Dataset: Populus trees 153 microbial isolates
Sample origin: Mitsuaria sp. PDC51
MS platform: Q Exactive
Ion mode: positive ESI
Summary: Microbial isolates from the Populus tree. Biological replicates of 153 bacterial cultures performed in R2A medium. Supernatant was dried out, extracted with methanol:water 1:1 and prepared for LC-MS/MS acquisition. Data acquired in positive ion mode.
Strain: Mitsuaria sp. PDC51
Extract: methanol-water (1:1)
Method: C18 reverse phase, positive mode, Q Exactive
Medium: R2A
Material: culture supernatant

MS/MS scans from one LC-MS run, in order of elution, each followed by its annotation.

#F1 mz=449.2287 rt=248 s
385.1764	21	C21H25N2O5+ (C2H8O2 lost)
359.1606	17	C19H23N2O5+ (C4H10O2 lost)
335.1603	16	C17H23N2O5+
329.1861	23	C19H25N2O3+
289.1546	19	C16H21N2O3+
284.1133	31	C13H18NO6+
256.1182	30	C12H18NO5+
244.0971	100	C14H14NO3+
238.1075	23	C12H16NO4+
216.1021	51	C13H14NO2+
189.0762	15	C8H13O5+
187.0601	22	C8H11O5+
182.1178	41	C10H16NO2+
120.0809	52
Assignment: Ion C23H33N2O7+, likely [M+H]+ of C23H32N2O7; structure open.

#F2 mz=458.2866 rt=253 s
341.2074	10	C17H29N2O5+
327.1925	10	C16H27N2O5+
231.1706	73	C11H23N2O3+
229.1264	5
228.1234	100	C11H18NO4+
214.1075	18	C10H16NO4+
213.0954	22
212.0920	27	C10H14NO4+
200.1283	51	C10H18NO3+
184.0969	6	C9H14NO3+
182.1178	12	C10H16NO2+
132.1022	4	C6H14NO2+
129.0547	6	C6H9O3+
120.0809	10
Assignment: Ion C22H40N3O7+, likely [M+H]+ of C22H39N3O7; structure open. Likely class: Carboxylic acids and derivatives.

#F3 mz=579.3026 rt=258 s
351.1553	22	C17H23N2O6+
326.2077	25	C16H28N3O4+
323.1605	58	C16H23N2O5+
307.1659	14	C16H23N2O4+
280.1740	8
279.1706	100	C15H23N2O3+
229.1550	25	C11H21N2O3+
226.1076	40	C11H16NO4+
210.1127	9	C11H16NO3+
194.1176	15	C11H16NO2+
182.1178	62	C10H16NO2+
166.1227	8	C10H16NO+
164.1074	7	C10H14NO+
114.0552	7	C5H8NO2+
Assignment: Ion C28H43N4O9+, likely [M+H]+ of C28H42N4O9; structure open.

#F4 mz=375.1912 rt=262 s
375.1926	36	precursor
330.1234	13
329.1862	20	C19H25N2O3+ (CH2O2 lost)
262.1075	13	C14H16NO4+
244.0970	35	C14H14NO3+
216.1021	58	C13H14NO2+
213.0660	29	C12H9N2O2+
198.0914	82	C13H12NO+
182.1177	100	C10H16NO2+
170.0966	12	C12H12N+
166.0864	27	C9H12NO2+
164.1071	46	C10H14NO+
123.0805	15	C8H11O+
120.0808	70
Assignment: Ion C20H27N2O5+, likely [M+H]+ of C20H26N2O5; structure open.

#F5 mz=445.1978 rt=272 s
402.2113	11
401.2075	66	C22H29N2O5+ (CO2 lost)
399.1905	6	C22H27N2O5+ (CH2O2 lost)
355.2018	8	C21H27N2O3+ (C2H2O4 lost)
263.1398	5	C14H19N2O3+
261.1238	7	C14H17N2O3+
253.1266	5
252.1233	96	C13H18NO4+
209.1368	7
208.1334	100	C12H18NO2+
139.0754	5	C8H11O2+
120.0809	8
Assignment: Ion C23H29N2O7+, likely [M+H]+ of C23H28N2O7; structure open. Likely class: Carboxylic acids and derivatives.

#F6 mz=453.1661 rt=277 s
345.1603	6	C22H21N2O2+
260.0920	30	C14H14NO4+
242.0814	13	C14H12NO3+
232.0971	4	C13H14NO3+
216.1022	20	C13H14NO2+
214.0864	13	C13H12NO2+
199.0948	8
198.0915	100	C13H12NO+
196.0758	8	C13H10NO+
170.0966	13	C12H12N+
166.0864	19	C9H12NO2+
120.0809	69
Assignment: Ion C24H25N2O7+, likely [M+H]+ of C24H24N2O7; structure open. Likely class: Carboxylic acids and derivatives.

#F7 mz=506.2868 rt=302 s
375.1928	4	C20H27N2O5+
359.1600	5	C19H23N2O5+
263.1109	8
262.1076	100	C14H16NO4+
245.1862	48	C12H25N2O3+
244.0971	7	C14H14NO3+
235.1162	5
234.1127	56	C13H16NO3+
228.1234	8	C11H18NO4+
216.1021	7	C13H14NO2+
132.1020	5	C6H14NO2+
120.0809	54
Assignment: Ion C26H40N3O7+, likely [M+H]+ of C26H39N3O7; structure open. Likely class: Polypeptides.

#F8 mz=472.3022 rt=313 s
341.2074	19	C17H29N2O5+
245.1865	8	C12H25N2O3+
229.1269	5
228.1233	100	C11H18NO4+
200.1281	10	C10H18NO3+
182.1178	30	C10H16NO2+
114.0551	7	C5H8NO2+
Assignment: Ion C23H42N3O7+, likely [M+H]+ of C23H41N3O7; structure open. Likely class: Carboxylic acids and derivatives.

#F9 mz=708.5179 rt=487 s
568.5018	20
567.4987	100	C35H67O5+
329.2696	5	C19H37O4+
313.2737	14	C19H37O3+
239.2372	10	C16H31O+
Assignment: Ion formula C37H75NO9P+; adduct and structure open. Likely class: Glycerophospholipids.

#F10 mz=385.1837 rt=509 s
385.1836	56	precursor
339.3449	21
338.3420	43
321.3151	17
303.3048	17
255.1204	100	C11H20NaO5+
253.1052	13	C11H18NaO5+
237.1100	16	C11H18NaO4+
197.0786	25	C8H14NaO4+
183.0630	23	C7H12NaO4+
181.0836	18	C8H14NaO3+
179.1047	13	C9H16NaO2+
137.0574	45	C6H10NaO2+
123.0417	62	C5H8NaO2+
Assignment: Ion C17H30NaO8+, likely [M+Na]+ of C17H30O8; structure open.

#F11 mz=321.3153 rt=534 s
321.3155	100	precursor
303.3050	41	C22H39+ (H2O lost)
281.1365	6
281.1001	7
280.1235	9
233.1515	6
191.0678	5
163.1485	4	C12H19+
149.1325	8	C11H17+
135.1170	10	C10H15+
123.1170	8	C9H15+
121.1013	8	C9H13+
111.1169	16	C8H15+
109.1012	19	C8H13+
Assignment: Ion formula C22H41O+; adduct and structure open.
